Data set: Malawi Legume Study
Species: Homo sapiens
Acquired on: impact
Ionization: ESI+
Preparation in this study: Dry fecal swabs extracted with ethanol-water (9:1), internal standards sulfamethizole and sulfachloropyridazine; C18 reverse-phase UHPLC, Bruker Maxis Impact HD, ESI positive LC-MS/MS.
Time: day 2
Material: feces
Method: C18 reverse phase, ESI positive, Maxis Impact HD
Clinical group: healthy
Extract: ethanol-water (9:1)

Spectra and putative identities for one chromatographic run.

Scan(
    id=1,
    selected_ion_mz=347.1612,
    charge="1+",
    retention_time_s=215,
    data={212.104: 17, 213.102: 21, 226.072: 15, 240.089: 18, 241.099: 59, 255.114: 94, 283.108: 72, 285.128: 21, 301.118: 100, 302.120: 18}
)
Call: Ion C18H23N2O5+, likely [M+H]+ of C18H22N2O5; structure open. Confidence 0.92.
Peak formulas, by exact mass: 213.102: C13H13N2O+; 226.072: C10H12NO5+; 241.099: C14H13N2O2+; 255.114: C15H15N2O2+ (C3H8O3 lost); 283.108: C16H15N2O3+ (C2H8O2 lost); 301.118: C16H17N2O4+ (C2H6O lost)

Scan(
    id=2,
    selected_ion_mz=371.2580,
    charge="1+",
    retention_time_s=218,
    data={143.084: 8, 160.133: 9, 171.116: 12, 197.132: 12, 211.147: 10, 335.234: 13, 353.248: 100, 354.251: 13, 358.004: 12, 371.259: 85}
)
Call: The ion is C24H35O3+. Confidence 0.98.
Peak formulas, by exact mass: 143.084: C11H11+; 171.116: C13H15+; 197.132: C15H17+; 211.147: C16H19+; 335.234: C24H31O+ (2 H2O lost); 353.248: C24H33O2+ (H2O lost); 371.259: C24H35O3+ precursor

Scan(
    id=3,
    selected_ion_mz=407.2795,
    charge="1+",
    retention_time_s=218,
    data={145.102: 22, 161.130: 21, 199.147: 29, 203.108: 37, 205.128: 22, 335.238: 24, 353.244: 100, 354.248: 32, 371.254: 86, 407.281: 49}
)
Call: The ion is C24H39O5+. Confidence 0.97.
Peak formulas, by exact mass: 145.102: C11H13+; 199.147: C15H19+; 203.108: C13H15O2+; 335.238: C24H31O+ (H8O4 lost); 353.244: C24H33O2+ (3 H2O lost); 371.254: C24H35O3+ (2 H2O lost); 407.281: C24H39O5+ precursor

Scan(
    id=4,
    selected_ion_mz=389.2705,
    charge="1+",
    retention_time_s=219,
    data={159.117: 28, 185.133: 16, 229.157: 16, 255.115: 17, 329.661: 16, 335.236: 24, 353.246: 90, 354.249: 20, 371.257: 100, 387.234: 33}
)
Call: The ion is C24H37O4+. Likely class: Steroids and steroid derivatives. Confidence 1.00.
Peak formulas, by exact mass: 159.117: C12H15+; 185.133: C14H17+; 229.157: C16H21O+; 335.236: C24H31O+ (3 H2O lost); 353.246: C24H33O2+ (2 H2O lost); 371.257: C24H35O3+ (H2O lost)
Candidates, with the chance of each: 3,12-Diketocholanic acid, CC(CCC(=O)O)C1CCC2C3CCC4CC(=O)CCC4(C)C3CC(=O)C12C as [M+H]+, p=0.07; CC(CCC(=O)O)C1CCC2C3C(O)C(O)C4CC(O)CCC4(C)C3CC(O)C12C as [M+H-2H2O]+, p=0.03; not listed, p=0.90

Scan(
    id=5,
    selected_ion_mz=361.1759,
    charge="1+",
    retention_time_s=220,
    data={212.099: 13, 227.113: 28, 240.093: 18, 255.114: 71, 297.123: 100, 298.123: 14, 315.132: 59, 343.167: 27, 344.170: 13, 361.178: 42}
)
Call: Ion C19H25N2O5+, likely [M+H]+ of C19H24N2O5; structure open. Confidence 0.92.
Peak formulas, by exact mass: 255.114: C15H15N2O2+; 297.123: C17H17N2O3+ (C2H8O2 lost); 315.132: C17H19N2O4+ (C2H6O lost); 343.167: C19H23N2O4+ (H2O lost); 361.178: C19H25N2O5+ precursor

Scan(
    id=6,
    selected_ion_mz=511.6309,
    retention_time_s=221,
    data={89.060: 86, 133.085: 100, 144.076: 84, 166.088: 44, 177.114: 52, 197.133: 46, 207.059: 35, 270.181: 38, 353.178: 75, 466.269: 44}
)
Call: Unassigned.

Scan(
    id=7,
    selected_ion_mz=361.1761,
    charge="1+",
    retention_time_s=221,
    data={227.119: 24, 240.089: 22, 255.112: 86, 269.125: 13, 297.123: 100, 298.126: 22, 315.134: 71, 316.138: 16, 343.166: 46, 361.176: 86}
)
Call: Ion C19H25N2O5+, likely [M+H]+ of C19H24N2O5; structure open. Confidence 0.94.
Peak formulas, by exact mass: 227.119: C14H15N2O+; 255.112: C15H15N2O2+; 297.123: C17H17N2O3+ (C2H8O2 lost); 315.134: C17H19N2O4+ (C2H6O lost); 343.166: C19H23N2O4+ (H2O lost); 361.176: C19H25N2O5+ precursor

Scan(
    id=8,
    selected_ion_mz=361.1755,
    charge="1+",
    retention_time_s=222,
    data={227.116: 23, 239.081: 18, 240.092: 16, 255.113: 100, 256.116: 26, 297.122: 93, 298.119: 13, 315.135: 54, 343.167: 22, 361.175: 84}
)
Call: Ion C19H25N2O5+, likely [M+H]+ of C19H24N2O5; structure open. Confidence 0.93.
Peak formulas, by exact mass: 255.113: C15H15N2O2+; 297.122: C17H17N2O3+ (C2H8O2 lost); 315.135: C17H19N2O4+ (C2H6O lost); 343.167: C19H23N2O4+ (H2O lost); 361.175: C19H25N2O5+ precursor

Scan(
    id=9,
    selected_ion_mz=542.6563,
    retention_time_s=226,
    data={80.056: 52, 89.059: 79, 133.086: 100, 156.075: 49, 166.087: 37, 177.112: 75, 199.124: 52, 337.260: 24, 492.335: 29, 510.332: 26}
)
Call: Unassigned.

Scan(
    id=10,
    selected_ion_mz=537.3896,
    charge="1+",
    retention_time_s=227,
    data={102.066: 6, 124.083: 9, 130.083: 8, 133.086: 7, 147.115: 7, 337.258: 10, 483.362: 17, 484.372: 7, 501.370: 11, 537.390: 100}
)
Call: The ion is C30H53N2O6+. Likely class: Steroids and steroid derivatives. Confidence 0.94.
Peak formulas, by exact mass: 147.115: C11H15+; 337.258: C17H37O6+; 483.362: C30H47N2O3+ (3 H2O lost); 501.370: C30H49N2O4+ (2 H2O lost); 537.390: C30H53N2O6+ precursor
Candidates for C30H52N2O6 [M+H]+, with the chance of each: Lys-CA, CC(CCC(=O)NC(CCCCN)C(=O)O)C1CCC2C3C(O)CC4CC(O)CCC4(C)C3CC(O)C12C, p=0.23; CC(CCC(=O)C(N)(CCCCN)C(=O)O)C1CCC2C3C(O)CC4CC(O)CCC4(C)C3CC(O)C12C, p=0.06; not listed, p=0.71

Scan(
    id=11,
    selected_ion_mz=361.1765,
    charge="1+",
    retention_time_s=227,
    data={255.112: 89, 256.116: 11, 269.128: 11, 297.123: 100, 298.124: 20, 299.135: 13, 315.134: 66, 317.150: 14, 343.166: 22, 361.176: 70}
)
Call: Ion C19H25N2O5+, likely [M+H]+ of C19H24N2O5; structure open. Confidence 0.94.
Peak formulas, by exact mass: 255.112: C15H15N2O2+; 269.128: C16H17N2O2+ (C3H8O3 lost); 297.123: C17H17N2O3+ (C2H8O2 lost); 315.134: C17H19N2O4+ (C2H6O lost); 317.150: C17H21N2O4+ (C2H4O lost); 343.166: C19H23N2O4+ (H2O lost); 361.176: C19H25N2O5+ precursor

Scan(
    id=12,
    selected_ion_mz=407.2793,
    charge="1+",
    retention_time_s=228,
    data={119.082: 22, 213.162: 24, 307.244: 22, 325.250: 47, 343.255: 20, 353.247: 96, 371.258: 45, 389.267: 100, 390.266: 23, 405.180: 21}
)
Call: The ion is C24H39O5+. Confidence 0.99.
Peak formulas, by exact mass: 213.162: C16H21+; 307.244: C23H31+; 325.250: C23H33O+ (CH6O4 lost); 353.247: C24H33O2+ (3 H2O lost); 371.258: C24H35O3+ (2 H2O lost); 389.267: C24H37O4+ (H2O lost)

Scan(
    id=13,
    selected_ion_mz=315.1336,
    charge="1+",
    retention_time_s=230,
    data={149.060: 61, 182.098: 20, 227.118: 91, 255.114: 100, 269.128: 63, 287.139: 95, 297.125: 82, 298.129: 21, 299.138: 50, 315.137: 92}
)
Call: The ion is C17H19N2O4+. Confidence 1.00.
Peak formulas, by exact mass: 149.060: C9H9O2+; 182.098: C13H12N+; 227.118: C14H15N2O+ (C3H4O3 lost); 255.114: C15H15N2O2+ (C2H4O2 lost); 269.128: C16H17N2O2+ (CH2O2 lost); 287.139: C16H19N2O3+ (CO lost); 297.125: C17H17N2O3+ (H2O lost); 315.137: C17H19N2O4+ precursor

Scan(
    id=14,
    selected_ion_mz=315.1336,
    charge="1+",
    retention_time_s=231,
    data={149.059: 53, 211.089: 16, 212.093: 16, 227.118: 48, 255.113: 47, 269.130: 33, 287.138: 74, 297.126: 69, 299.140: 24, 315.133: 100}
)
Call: The ion is C17H19N2O4+. Confidence 1.00.
Peak formulas, by exact mass: 149.059: C9H9O2+; 212.093: C10H14NO4+; 227.118: C14H15N2O+ (C3H4O3 lost); 255.113: C15H15N2O2+ (C2H4O2 lost); 269.130: C16H17N2O2+ (CH2O2 lost); 287.138: C16H19N2O3+ (CO lost); 297.126: C17H17N2O3+ (H2O lost); 315.133: C17H19N2O4+ precursor

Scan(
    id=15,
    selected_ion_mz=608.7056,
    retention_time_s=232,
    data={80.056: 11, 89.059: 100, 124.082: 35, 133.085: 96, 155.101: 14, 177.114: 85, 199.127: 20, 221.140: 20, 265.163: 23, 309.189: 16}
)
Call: No confident match or formula.

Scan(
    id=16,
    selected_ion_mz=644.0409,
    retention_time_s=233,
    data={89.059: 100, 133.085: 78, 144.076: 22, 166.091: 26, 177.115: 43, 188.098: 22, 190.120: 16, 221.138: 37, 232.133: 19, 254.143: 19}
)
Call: No annotation.

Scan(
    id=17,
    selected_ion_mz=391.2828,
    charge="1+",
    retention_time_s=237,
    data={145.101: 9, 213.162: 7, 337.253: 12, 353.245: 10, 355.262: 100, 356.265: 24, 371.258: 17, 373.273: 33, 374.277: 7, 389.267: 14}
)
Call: The ion is C24H39O4+. Confidence 1.00.
Peak formulas, by exact mass: 145.101: C11H13+; 213.162: C16H21+; 337.253: C24H33O+ (3 H2O lost); 355.262: C24H35O2+ (2 H2O lost); 373.273: C24H37O3+ (H2O lost)

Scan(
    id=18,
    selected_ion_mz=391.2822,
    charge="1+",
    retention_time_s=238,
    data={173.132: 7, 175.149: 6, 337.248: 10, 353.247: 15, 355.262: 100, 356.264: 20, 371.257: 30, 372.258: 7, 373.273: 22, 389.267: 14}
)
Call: The ion is C24H39O4+. Confidence 1.00.
Peak formulas, by exact mass: 173.132: C13H17+; 175.149: C13H19+; 355.262: C24H35O2+ (2 H2O lost); 373.273: C24H37O3+ (H2O lost)

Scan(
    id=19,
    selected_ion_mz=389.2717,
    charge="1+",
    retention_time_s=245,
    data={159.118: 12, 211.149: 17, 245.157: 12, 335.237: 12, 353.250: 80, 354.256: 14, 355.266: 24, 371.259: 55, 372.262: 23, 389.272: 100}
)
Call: The ion is C24H37O4+. Likely class: Steroids and steroid derivatives. Confidence 1.00.
Peak formulas, by exact mass: 159.118: C12H15+; 211.149: C16H19+; 335.237: C24H31O+ (3 H2O lost); 353.250: C24H33O2+ (2 H2O lost); 371.259: C24H35O3+ (H2O lost); 389.272: C24H37O4+ precursor

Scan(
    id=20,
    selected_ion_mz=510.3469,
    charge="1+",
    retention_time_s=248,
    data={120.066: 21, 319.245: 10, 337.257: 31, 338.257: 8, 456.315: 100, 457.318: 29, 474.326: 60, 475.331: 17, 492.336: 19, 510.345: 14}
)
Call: Level 3: C28H47NO7 | [M+H]+ | Thr-CA or isomer | CC(O)C(NC(=O)CCC(C)C1CCC2C3C(O)CC4CC(O)CCC4(C)C3CC(O)C12C)C(=O)O Alternative with the same formula: Thr-bMCA (CC(O)C(NC(=O)CCC(C)C1CCC2C3C(O)C(O)C4CC(O)CCC4(C)C3CCC12C)C(=O)O).
Peak formulas, by exact mass: 120.066: C4H10NO3+; 319.245: C17H35O5+; 337.257: C17H37O6+; 456.315: C28H42NO4+ (3 H2O lost); 474.326: C28H44NO5+ (2 H2O lost); 510.345: C28H48NO7+ precursor

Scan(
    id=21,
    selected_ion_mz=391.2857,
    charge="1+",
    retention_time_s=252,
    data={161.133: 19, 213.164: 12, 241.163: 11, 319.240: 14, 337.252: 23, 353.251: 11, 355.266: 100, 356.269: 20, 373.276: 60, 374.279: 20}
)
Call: The ion is C24H39O4+. Confidence 1.00.
Peak formulas, by exact mass: 161.133: C12H17+; 213.164: C16H21+; 319.240: C24H31+ (H8O4 lost); 337.252: C24H33O+ (3 H2O lost); 355.266: C24H35O2+ (2 H2O lost); 373.276: C24H37O3+ (H2O lost)

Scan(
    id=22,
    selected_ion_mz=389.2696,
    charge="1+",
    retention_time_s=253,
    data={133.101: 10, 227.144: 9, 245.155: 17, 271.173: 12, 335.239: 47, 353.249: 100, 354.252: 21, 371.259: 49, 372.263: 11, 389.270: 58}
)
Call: The ion is C24H37O4+. Confidence 1.00.
Peak formulas, by exact mass: 133.101: C10H13+; 227.144: C16H19O+; 245.155: C16H21O2+; 335.239: C24H31O+ (3 H2O lost); 353.249: C24H33O2+ (2 H2O lost); 371.259: C24H35O3+ (H2O lost); 389.270: C24H37O4+ precursor

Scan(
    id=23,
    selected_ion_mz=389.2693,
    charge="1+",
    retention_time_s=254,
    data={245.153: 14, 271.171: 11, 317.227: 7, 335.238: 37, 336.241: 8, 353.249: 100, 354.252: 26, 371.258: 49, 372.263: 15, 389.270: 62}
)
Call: The ion is C24H37O4+. Confidence 1.00.
Peak formulas, by exact mass: 245.153: C16H21O2+; 271.171: C18H23O2+; 317.227: C24H29+ (H8O4 lost); 335.238: C24H31O+ (3 H2O lost); 353.249: C24H33O2+ (2 H2O lost); 371.258: C24H35O3+ (H2O lost); 389.270: C24H37O4+ precursor

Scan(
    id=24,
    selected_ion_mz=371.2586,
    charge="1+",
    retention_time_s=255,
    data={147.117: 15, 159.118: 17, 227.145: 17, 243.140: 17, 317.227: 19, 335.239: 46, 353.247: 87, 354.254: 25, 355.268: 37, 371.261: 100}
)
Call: The ion is C24H35O3+. Possibly formed in the source. Confidence 0.99.
Peak formulas, by exact mass: 147.117: C11H15+; 159.118: C12H15+; 227.145: C16H19O+; 243.140: C16H19O2+; 317.227: C24H29+ (3 H2O lost); 335.239: C24H31O+ (2 H2O lost); 353.247: C24H33O2+ (H2O lost)

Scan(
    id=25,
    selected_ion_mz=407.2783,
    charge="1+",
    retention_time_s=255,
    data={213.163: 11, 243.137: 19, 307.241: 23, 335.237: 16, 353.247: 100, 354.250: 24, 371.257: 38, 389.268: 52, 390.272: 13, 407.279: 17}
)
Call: Tentative: 3-alpha-7-beta-12-keto (C24H38O5, [M+H]+), CC(CCC(=O)O)C1CCC2C3C(O)CC4CC(O)CCC4(C)C3CC(=O)C12C, or a close isomer.
Peak formulas, by exact mass: 213.163: C16H21+; 307.241: C23H31+; 335.237: C24H31O+ (H8O4 lost); 353.247: C24H33O2+ (3 H2O lost); 371.257: C24H35O3+ (2 H2O lost); 389.268: C24H37O4+ (H2O lost); 407.279: C24H39O5+ precursor

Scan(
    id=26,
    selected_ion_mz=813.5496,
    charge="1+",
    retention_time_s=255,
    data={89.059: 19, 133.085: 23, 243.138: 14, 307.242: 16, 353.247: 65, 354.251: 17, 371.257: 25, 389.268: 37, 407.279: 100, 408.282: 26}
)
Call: The ion is C48H77O10+. Confidence 1.00.
Peak formulas, by exact mass: 243.138: C16H19O2+; 307.242: C23H31+; 353.247: C24H33O2+; 371.257: C24H35O3+; 389.268: C24H37O4+; 407.279: C24H39O5+

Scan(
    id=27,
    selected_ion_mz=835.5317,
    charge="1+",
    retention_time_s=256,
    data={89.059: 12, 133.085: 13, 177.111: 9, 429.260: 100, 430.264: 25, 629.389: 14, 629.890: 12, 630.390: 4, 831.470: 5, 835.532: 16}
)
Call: The ion is C48H76NaO10+. Confidence 0.95.

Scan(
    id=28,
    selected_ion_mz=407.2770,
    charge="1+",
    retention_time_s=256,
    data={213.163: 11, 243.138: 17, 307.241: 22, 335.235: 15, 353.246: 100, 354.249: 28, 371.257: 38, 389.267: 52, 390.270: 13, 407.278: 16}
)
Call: The ion is C24H39O5+. Likely class: Steroids and steroid derivatives. Confidence 1.00.
Peak formulas, by exact mass: 213.163: C16H21+; 307.241: C23H31+; 335.235: C24H31O+ (H8O4 lost); 353.246: C24H33O2+ (3 H2O lost); 371.257: C24H35O3+ (2 H2O lost); 389.267: C24H37O4+ (H2O lost); 407.278: C24H39O5+ precursor

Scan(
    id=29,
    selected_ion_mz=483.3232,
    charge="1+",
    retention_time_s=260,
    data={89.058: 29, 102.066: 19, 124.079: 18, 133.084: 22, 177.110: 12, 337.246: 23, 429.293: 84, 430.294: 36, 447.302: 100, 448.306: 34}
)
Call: The ion is C29H43N2O4+. Confidence 0.91.
Peak formulas, by exact mass: 337.246: C19H33N2O3+; 429.293: C29H37N2O+ (3 H2O lost); 447.302: C29H39N2O2+ (2 H2O lost)

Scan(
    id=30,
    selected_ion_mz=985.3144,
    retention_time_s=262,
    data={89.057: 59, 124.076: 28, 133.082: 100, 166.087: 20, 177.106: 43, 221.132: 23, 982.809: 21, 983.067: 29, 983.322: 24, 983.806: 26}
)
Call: Unknown.

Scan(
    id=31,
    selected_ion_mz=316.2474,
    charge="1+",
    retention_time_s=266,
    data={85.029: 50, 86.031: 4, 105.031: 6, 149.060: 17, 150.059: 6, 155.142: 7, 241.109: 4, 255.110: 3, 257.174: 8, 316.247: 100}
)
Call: The ion is C17H34NO4+. Confidence 0.98.
Peak formulas, by exact mass: 85.029: C4H5O2+; 149.060: C9H9O2+; 155.142: C10H19O+; 257.174: C14H25O4+ (C3H9N lost); 316.247: C17H34NO4+ precursor

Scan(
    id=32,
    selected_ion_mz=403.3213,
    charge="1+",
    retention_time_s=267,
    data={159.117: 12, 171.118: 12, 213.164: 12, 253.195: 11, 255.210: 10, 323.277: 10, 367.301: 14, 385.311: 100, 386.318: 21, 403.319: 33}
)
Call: The ion is C26H43O3+. Confidence 1.00.
Peak formulas, by exact mass: 159.117: C12H15+; 171.118: C13H15+; 213.164: C16H21+; 255.210: C19H27+; 367.301: C26H39O+ (2 H2O lost); 385.311: C26H41O2+ (H2O lost); 403.319: C26H43O3+ precursor

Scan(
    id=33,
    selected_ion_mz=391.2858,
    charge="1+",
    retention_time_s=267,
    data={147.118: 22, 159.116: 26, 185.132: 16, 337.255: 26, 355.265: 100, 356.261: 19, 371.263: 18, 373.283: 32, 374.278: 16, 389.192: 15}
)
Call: The ion is C24H39O4+. Confidence 0.97.
Peak formulas, by exact mass: 147.118: C11H15+; 159.116: C12H15+; 185.132: C14H17+; 337.255: C24H33O+ (3 H2O lost); 355.265: C24H35O2+ (2 H2O lost)
Candidates, with the chance of each: cholic acid, CC(CCC(=O)O)C1CCC2C3C(O)CC4CC(O)CCC4(C)C3CC(O)C12C as [M+H-H2O]+, p=0.11; 3a,7k-chenodeoxy-cholic-acid, CC(CCC(=O)O)C1CCC2C3C(=O)CC4CC(O)CCC4(C)C3CCC12C as [M+H]+, p=0.04; Apocholic acid, CC(CCC(=O)O)C1CCC2=C3CCC4CC(O)CCC4(C)C3CC(O)C21C as [M+H]+, p=0.04; not listed, p=0.81

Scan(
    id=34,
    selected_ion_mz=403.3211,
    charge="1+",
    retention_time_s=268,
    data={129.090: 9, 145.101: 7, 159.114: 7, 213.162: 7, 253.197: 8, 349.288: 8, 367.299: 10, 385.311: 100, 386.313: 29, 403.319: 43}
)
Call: The ion is C26H43O3+. Likely class: Steroids and steroid derivatives. Confidence 1.00.
Peak formulas, by exact mass: 129.090: C7H13O2+; 145.101: C11H13+; 213.162: C16H21+; 349.288: C26H37+ (3 H2O lost); 367.299: C26H39O+ (2 H2O lost); 385.311: C26H41O2+ (H2O lost); 403.319: C26H43O3+ precursor

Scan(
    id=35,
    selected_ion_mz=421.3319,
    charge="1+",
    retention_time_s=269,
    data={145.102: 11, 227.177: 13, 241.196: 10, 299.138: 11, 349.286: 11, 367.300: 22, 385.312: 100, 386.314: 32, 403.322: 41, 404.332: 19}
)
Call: The ion is C26H45O4+. Confidence 1.00.
Peak formulas, by exact mass: 145.102: C11H13+; 349.286: C26H37+ (H8O4 lost); 367.300: C26H39O+ (3 H2O lost); 385.312: C26H41O2+ (2 H2O lost); 403.322: C26H43O3+ (H2O lost)

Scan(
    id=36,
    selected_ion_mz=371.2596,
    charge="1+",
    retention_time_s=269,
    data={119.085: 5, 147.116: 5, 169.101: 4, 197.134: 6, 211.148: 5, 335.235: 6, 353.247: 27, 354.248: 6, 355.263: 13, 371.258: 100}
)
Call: The ion is C24H35O3+. Likely class: Steroids and steroid derivatives. Possibly formed in the source. Confidence 1.00.
Peak formulas, by exact mass: 119.085: C9H11+; 147.116: C11H15+; 169.101: C13H13+; 197.134: C15H17+; 211.148: C16H19+; 335.235: C24H31O+ (2 H2O lost); 353.247: C24H33O2+ (H2O lost); 371.258: C24H35O3+ precursor

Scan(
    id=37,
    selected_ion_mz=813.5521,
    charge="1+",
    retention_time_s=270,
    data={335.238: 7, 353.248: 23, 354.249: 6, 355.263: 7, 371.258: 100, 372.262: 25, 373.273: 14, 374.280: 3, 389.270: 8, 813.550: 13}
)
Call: The ion is C48H77O10+. Confidence 0.98.
Peak formulas, by exact mass: 335.238: C24H31O+; 353.248: C24H33O2+; 355.263: C24H35O2+; 371.258: C24H35O3+; 373.273: C24H37O3+; 389.270: C24H37O4+; 813.550: C48H77O10+ precursor
Candidates for C24H38O5 [2M+H]+, with the chance of each: 3-Dehydrocholic acid, CC(CCC(=O)O)C1CCC2C3C(O)CC4CC(=O)CCC4(C)C3CC(O)C12C, p=0.30; not listed, p=0.70

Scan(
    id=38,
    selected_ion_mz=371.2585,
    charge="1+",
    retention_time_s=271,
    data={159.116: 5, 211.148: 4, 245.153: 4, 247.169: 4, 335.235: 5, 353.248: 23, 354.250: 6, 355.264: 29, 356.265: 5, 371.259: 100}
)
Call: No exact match. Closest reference: cholic acid, CC(CCC(=O)O)C1CCC2C3C(O)CC4CC(O)CCC4(C)C3CC(O)C12C ([M+H-2H2O]+ 373.2737), shifted by -2.0157 (-H2). That gives C24H35O3+. The link is tentative. Possibly an in-source product of 33.
Peak formulas, by exact mass: 159.116: C12H15+; 211.148: C16H19+; 245.153: C16H21O2+; 247.169: C16H23O2+; 335.235: C24H31O+ (2 H2O lost); 353.248: C24H33O2+ (H2O lost); 371.259: C24H35O3+ precursor
